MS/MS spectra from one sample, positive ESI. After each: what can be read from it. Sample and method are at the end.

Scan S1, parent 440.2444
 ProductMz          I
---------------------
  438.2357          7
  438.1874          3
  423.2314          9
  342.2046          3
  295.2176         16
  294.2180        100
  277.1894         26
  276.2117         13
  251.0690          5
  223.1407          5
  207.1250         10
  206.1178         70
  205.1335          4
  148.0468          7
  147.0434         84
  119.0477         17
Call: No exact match. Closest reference: 3-(4-methoxyphenyl)-1-[2,4,6-trimethoxy-3-(3-methylbut-2-enyl)phenyl]prop-2-en-1-one, COc1ccc(C=CC(=O)c2c(OC)cc(OC)c(CC=C(C)C)c2OC)cc1 ([M+CH3CN+H]+ 438.2275), shifted by +2.0157 (+H2). Likely C24H30O5, observed as [M+CH3CN+H]+. Treat the relationship as a lead only. RT 162 s.
Assigned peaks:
- m/z 147.0434 C9H7O2+
- m/z 206.1178 C12H16NO2+

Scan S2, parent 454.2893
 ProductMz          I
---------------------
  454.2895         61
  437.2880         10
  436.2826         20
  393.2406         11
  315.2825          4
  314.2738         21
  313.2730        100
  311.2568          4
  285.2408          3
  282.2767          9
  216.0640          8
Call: Tentative: LPE 16:0 (C21H44NO7P, [M+H]+). Class: lysophosphatidylethanolamine. RT 354 s.
Assigned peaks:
- m/z 313.2730 C19H37O3+
- m/z 393.2406 C19H38O6P+ (C2H7NO lost)
- m/z 436.2826 C21H43NO6P+ (H2O lost)
- m/z 454.2895 C21H45NO7P+ precursor

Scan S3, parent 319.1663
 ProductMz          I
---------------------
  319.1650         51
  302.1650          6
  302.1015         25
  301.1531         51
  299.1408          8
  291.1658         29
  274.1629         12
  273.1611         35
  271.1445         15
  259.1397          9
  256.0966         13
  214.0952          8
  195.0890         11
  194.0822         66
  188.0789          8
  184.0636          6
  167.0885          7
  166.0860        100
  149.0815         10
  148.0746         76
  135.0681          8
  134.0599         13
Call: Likely formula C17H22N2O4 ([M+H]+, ion C17H23N2O4+). RT 193 s.
Assigned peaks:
- m/z 134.0599 C8H8NO+
- m/z 148.0746 C9H10NO+
- m/z 149.0815 C6H13O4+
- m/z 166.0860 C9H12NO2+
- m/z 194.0822 C10H12NO3+
- m/z 256.0966 C15H14NO3+ (C2H9NO lost)
- m/z 271.1445 C16H19N2O2+ (CH4O2 lost)
- m/z 273.1611 C16H21N2O2+ (CH2O2 lost)
- m/z 301.1531 C17H21N2O3+ (H2O lost)
- m/z 319.1650 C17H23N2O4+ precursor

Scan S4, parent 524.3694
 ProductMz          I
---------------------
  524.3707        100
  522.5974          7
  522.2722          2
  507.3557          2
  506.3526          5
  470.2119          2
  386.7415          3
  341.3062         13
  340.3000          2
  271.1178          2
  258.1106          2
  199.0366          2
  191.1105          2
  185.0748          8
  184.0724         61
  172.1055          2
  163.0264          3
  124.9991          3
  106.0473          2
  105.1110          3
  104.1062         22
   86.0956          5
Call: LPC 18:0, C26H54NO7P, [M+H]+; lysophosphatidylcholine by its class-specific fragments. Branching and the place of the chain on the backbone are not determined. RT 419 s.
Assigned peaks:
- m/z 86.0956 C5H12N+
- m/z 104.1062 C5H14NO+
- m/z 124.9991 C2H6O4P+
- m/z 184.0724 C5H15NO4P+
- m/z 341.3062 C21H41O3+
- m/z 524.3707 C26H55NO7P+ precursor

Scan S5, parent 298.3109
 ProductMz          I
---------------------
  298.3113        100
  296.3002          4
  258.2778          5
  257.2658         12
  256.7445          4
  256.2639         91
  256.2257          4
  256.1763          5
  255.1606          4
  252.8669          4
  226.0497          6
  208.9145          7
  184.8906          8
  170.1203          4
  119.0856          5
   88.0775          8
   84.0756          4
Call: Likely formula C19H39NO ([M+H]+, ion C19H40NO+). RT 468 s.
Assigned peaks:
- m/z 256.2639 C16H34NO+ (C3H6 lost)
- m/z 258.2778 C16H36NO+ (C3H4 lost)
- m/z 298.3113 C19H40NO+ precursor

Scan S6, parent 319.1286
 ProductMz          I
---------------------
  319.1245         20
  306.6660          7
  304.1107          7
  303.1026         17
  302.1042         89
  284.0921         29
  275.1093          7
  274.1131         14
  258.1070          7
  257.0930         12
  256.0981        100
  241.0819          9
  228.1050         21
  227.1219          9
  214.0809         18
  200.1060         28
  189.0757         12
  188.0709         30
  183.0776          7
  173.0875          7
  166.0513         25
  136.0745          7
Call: The ion is C16H19N2O5+. RT 190 s.
Assigned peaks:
- m/z 136.0745 C8H10NO+
- m/z 183.0776 C8H11N2O3+
- m/z 188.0709 C11H10NO2+
- m/z 200.1060 C13H14NO+
- m/z 241.0819 C10H13N2O5+ (C6H6 lost)
- m/z 256.0981 C15H14NO3+ (CH5NO2 lost)
- m/z 257.0930 C14H13N2O3+ (C2H6O2 lost)
- m/z 284.0921 C16H14NO4+ (H2O + NH3 lost)
- m/z 302.1042 C16H16NO5+ (NH3 lost)

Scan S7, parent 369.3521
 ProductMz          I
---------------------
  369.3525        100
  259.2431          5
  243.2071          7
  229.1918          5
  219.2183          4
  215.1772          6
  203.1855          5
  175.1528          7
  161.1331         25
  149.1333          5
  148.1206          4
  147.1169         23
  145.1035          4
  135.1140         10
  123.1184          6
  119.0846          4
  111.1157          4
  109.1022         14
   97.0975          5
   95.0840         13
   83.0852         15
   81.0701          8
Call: The ion is C27H45+. RT 570 s.
Possible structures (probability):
- 9,10-seco-5,7,10(19)-cholestatriene, C=C1CCCCC1=CC=C1CCCC2(C)C1CCC2C(C)CCCC(C)C as [M+H]+, p=0.08
- CC(C)CCCC(C)C1CCC2C3CC(O)C4=CCCCC4(C)C3CCC12C as [M+H-H2O]+, p=0.06
- Allocholesterol, CC(C)CCCC(C)C1CCC2C3CCC4=CC(O)CCC4(C)C3CCC12C as [M+H-H2O]+, p=0.04
- none of these, p=0.82
Assigned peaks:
- m/z 81.0701 C6H9+
- m/z 83.0852 C6H11+
- m/z 109.1022 C8H13+
- m/z 111.1157 C8H15+
- m/z 119.0846 C9H11+
- m/z 147.1169 C11H15+
- m/z 149.1333 C11H17+
- m/z 161.1331 C12H17+
- m/z 259.2431 C19H31+
- m/z 369.3525 C27H45+ precursor

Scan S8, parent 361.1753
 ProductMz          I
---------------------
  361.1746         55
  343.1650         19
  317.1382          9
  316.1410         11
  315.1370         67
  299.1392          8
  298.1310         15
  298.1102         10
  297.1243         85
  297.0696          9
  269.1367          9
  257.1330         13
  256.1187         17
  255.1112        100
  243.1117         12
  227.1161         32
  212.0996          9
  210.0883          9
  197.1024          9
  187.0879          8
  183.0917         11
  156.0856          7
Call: Likely formula C19H24N2O5 ([M+H]+, ion C19H25N2O5+). RT 227 s.
Assigned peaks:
- m/z 183.0917 C12H11N2+
- m/z 187.0879 C11H11N2O+
- m/z 243.1117 C14H15N2O2+
- m/z 255.1112 C15H15N2O2+
- m/z 256.1187 C12H18NO5+
- m/z 269.1367 C14H21O5+ (C5H4N2 lost)
- m/z 297.1243 C17H17N2O3+ (C2H8O2 lost)
- m/z 299.1392 C17H19N2O3+ (C2H6O2 lost)
- m/z 317.1382 C18H21O5+ (CH4N2 lost)
- m/z 343.1650 C19H23N2O4+ (H2O lost)
- m/z 361.1746 C19H25N2O5+ precursor

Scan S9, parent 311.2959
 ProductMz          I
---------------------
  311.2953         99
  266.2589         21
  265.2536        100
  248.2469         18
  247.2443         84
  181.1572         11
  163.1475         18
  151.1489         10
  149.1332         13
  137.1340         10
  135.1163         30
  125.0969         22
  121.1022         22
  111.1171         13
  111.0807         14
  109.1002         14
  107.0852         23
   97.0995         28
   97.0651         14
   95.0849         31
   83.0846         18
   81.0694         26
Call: Likely formula C20H38O2 ([M+H]+, ion C20H39O2+). Class: Fatty Acyls. RT 449 s.
Assigned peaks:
- m/z 81.0694 C6H9+
- m/z 83.0846 C6H11+
- m/z 95.0849 C7H11+
- m/z 97.0651 C6H9O+
- m/z 107.0852 C8H11+
- m/z 109.1002 C8H13+
- m/z 111.0807 C7H11O+
- m/z 111.1171 C8H15+
- m/z 121.1022 C9H13+
- m/z 125.0969 C8H13O+
- m/z 135.1163 C10H15+
- m/z 149.1332 C11H17+
- m/z 151.1489 C11H19+
- m/z 163.1475 C12H19+
- m/z 265.2536 C18H33O+ (C2H6O lost)
- m/z 311.2953 C20H39O2+ precursor

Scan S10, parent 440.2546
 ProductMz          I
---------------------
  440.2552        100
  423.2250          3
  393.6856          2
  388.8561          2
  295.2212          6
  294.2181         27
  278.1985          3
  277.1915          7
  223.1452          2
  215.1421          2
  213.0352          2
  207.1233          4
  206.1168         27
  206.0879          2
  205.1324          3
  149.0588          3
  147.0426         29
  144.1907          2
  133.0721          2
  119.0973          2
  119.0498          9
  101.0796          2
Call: The ion is C25H34N3O4+. Class: Cinnamic acids and derivatives. RT 159 s.
Assigned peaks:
- m/z 119.0498 C8H7O+
- m/z 149.0588 C9H9O2+
- m/z 205.1324 C12H17N2O+
- m/z 206.1168 C12H16NO2+
- m/z 215.1421 C15H19O+
- m/z 223.1452 C12H19N2O2+
- m/z 277.1915 C16H25N2O2+
- m/z 294.2181 C16H28N3O2+
- m/z 423.2250 C25H31N2O4+ (NH3 lost)
- m/z 440.2552 C25H34N3O4+ precursor

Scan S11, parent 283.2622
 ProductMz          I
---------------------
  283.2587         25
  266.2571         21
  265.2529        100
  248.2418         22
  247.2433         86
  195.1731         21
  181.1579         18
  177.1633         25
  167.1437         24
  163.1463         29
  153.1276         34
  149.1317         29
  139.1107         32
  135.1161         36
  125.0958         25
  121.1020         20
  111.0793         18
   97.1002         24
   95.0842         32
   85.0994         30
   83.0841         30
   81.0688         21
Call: The ion is C18H35O2+. RT 381 s.
Assigned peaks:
- m/z 81.0688 C6H9+
- m/z 97.1002 C7H13+
- m/z 111.0793 C7H11O+
- m/z 121.1020 C9H13+
- m/z 125.0958 C8H13O+
- m/z 135.1161 C10H15+
- m/z 139.1107 C9H15O+
- m/z 149.1317 C11H17+
- m/z 153.1276 C10H17O+
- m/z 167.1437 C11H19O+
- m/z 181.1579 C12H21O+
- m/z 195.1731 C13H23O+ (C5H12O lost)
- m/z 247.2433 C18H31+ (2 H2O lost)
- m/z 265.2529 C18H33O+ (H2O lost)

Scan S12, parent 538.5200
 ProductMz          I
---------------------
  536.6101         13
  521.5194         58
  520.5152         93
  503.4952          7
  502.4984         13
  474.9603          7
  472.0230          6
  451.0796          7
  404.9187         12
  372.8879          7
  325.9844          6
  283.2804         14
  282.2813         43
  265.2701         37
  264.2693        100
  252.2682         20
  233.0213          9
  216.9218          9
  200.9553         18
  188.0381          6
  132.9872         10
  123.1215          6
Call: Lipid: Cer 18:1;O2/16:0 (C34H67NO3, [M+H]+). RT 583 s.
Assigned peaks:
- m/z 252.2682 C17H34N+
- m/z 264.2693 C18H34N+
- m/z 282.2813 C18H36NO+
- m/z 502.4984 C34H64NO+ (2 H2O lost)

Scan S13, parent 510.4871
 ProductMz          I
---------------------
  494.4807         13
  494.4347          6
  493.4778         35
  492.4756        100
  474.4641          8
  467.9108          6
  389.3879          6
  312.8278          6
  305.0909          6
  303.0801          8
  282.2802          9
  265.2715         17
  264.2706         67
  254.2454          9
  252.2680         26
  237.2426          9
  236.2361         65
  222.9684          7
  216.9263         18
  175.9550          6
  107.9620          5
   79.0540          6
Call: [M+H]+ of Cer 32:1;O2, C32H63NO3 (rule-based lipid annotation). RT 552 s.
Assigned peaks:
- m/z 79.0540 C6H7+
- m/z 236.2361 C16H30N+
- m/z 252.2680 C17H34N+
- m/z 264.2706 C18H34N+
- m/z 282.2802 C18H36NO+
- m/z 474.4641 C32H60NO+ (2 H2O lost)
- m/z 492.4756 C32H62NO2+ (H2O lost)

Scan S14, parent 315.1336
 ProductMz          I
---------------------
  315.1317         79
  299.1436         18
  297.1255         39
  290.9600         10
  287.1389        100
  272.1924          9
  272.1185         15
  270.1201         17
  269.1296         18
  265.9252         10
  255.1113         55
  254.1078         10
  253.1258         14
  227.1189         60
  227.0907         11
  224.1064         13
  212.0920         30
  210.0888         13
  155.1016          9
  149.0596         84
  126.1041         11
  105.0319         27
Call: The ion is C17H19N2O4+. Possibly formed in the source. RT 229 s.
Assigned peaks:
- m/z 149.0596 C9H9O2+
- m/z 212.0920 C10H14NO4+
- m/z 224.1064 C15H14NO+ (C2H5NO3 lost)
- m/z 227.1189 C14H15N2O+ (C3H4O3 lost)
- m/z 255.1113 C15H15N2O2+ (C2H4O2 lost)
- m/z 269.1296 C16H17N2O2+ (CH2O2 lost)
- m/z 287.1389 C16H19N2O3+ (CO lost)
- m/z 297.1255 C17H17N2O3+ (H2O lost)
- m/z 315.1317 C17H19N2O4+ precursor

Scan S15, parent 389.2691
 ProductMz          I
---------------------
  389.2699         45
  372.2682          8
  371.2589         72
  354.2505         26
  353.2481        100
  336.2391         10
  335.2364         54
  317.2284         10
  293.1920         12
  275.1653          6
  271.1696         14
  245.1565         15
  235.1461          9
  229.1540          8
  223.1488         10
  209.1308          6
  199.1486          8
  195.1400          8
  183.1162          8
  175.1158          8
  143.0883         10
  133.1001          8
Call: The ion is C24H37O4+. RT 253 s.
Assigned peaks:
- m/z 133.1001 C10H13+
- m/z 183.1162 C14H15+
- m/z 199.1486 C15H19+
- m/z 271.1696 C18H23O2+
- m/z 275.1653 C17H23O3+
- m/z 293.1920 C21H25O+ (C3H12O3 lost)
- m/z 317.2284 C24H29+ (H8O4 lost)
- m/z 335.2364 C24H31O+ (3 H2O lost)
- m/z 353.2481 C24H33O2+ (2 H2O lost)
- m/z 371.2589 C24H35O3+ (H2O lost)
- m/z 389.2699 C24H37O4+ precursor

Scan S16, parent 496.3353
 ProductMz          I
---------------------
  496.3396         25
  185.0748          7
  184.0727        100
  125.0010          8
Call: The ion is C24H51NO7P+. Class: Glycerophospholipids. RT 357 s.
Assigned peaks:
- m/z 125.0010 C2H6O4P+
- m/z 184.0727 C5H15NO4P+
- m/z 496.3396 C24H51NO7P+ precursor

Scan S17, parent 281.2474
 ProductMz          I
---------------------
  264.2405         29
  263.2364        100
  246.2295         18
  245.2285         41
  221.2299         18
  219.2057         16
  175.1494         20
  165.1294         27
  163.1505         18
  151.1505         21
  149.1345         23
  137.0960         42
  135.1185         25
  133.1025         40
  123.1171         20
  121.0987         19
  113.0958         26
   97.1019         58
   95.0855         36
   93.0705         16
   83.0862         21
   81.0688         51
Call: The ion is C18H33O2+. Class: Fatty Acyls. RT 430 s.
Assigned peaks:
- m/z 81.0688 C6H9+
- m/z 83.0862 C6H11+
- m/z 93.0705 C7H9+
- m/z 95.0855 C7H11+
- m/z 97.1019 C7H13+
- m/z 113.0958 C7H13O+
- m/z 123.1171 C9H15+
- m/z 133.1025 C10H13+
- m/z 137.0960 C9H13O+
- m/z 245.2285 C18H29+ (2 H2O lost)
- m/z 263.2364 C18H31O+ (H2O lost)

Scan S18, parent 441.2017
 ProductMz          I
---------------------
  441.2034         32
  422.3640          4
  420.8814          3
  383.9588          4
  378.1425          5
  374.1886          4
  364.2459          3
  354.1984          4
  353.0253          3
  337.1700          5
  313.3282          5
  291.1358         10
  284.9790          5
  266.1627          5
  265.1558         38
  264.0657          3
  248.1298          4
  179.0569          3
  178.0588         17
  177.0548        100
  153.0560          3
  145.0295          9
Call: Level 3: C24H28N2O6 | [M+H]+ | Diferuloyl putrescine or isomer | COc1cc(C=CC(=O)NCCCCNC(=O)C=Cc2ccc(O)c(OC)c2)ccc1O. Compound class: Benzenoids > Phenols. RT 209 s.
Assigned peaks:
- m/z 145.0295 C9H5O2+
- m/z 177.0548 C10H9O3+
- m/z 248.1298 C14H18NO3+
- m/z 265.1558 C14H21N2O3+
- m/z 441.2034 C24H29N2O6+ precursor

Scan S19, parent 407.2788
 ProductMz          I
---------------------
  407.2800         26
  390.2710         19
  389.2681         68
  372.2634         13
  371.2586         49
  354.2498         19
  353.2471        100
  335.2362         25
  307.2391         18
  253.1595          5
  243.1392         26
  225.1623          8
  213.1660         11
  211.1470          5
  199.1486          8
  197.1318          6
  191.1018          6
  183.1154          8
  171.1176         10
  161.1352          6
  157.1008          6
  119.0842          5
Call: Formula C24H38O5, ion [M+H]+. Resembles 3-alpha-7-beta-12-keto (CC(CCC(=O)O)C1CCC2C3C(O)CC4CC(O)CCC4(C)C3CC(=O)C12C) but not peak for peak; possibly an isomer. (Steroids and steroid derivatives). RT 255 s.
Assigned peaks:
- m/z 157.1008 C12H13+
- m/z 171.1176 C13H15+
- m/z 183.1154 C14H15+
- m/z 197.1318 C15H17+
- m/z 199.1486 C15H19+
- m/z 211.1470 C16H19+
- m/z 335.2362 C24H31O+ (H8O4 lost)
- m/z 353.2471 C24H33O2+ (3 H2O lost)
- m/z 371.2586 C24H35O3+ (2 H2O lost)
- m/z 389.2681 C24H37O4+ (H2O lost)
- m/z 407.2800 C24H39O5+ precursor

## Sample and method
Organism or sample type: Homo sapiens
Instrument: impact
Material: feces
Time: day 18
Clinical group: healthy
Extract: ethanol-water (9:1)
Method: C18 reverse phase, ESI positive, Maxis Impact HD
Study: Malawi Legume Study
Tags: Stool, metabolomics
MassIVE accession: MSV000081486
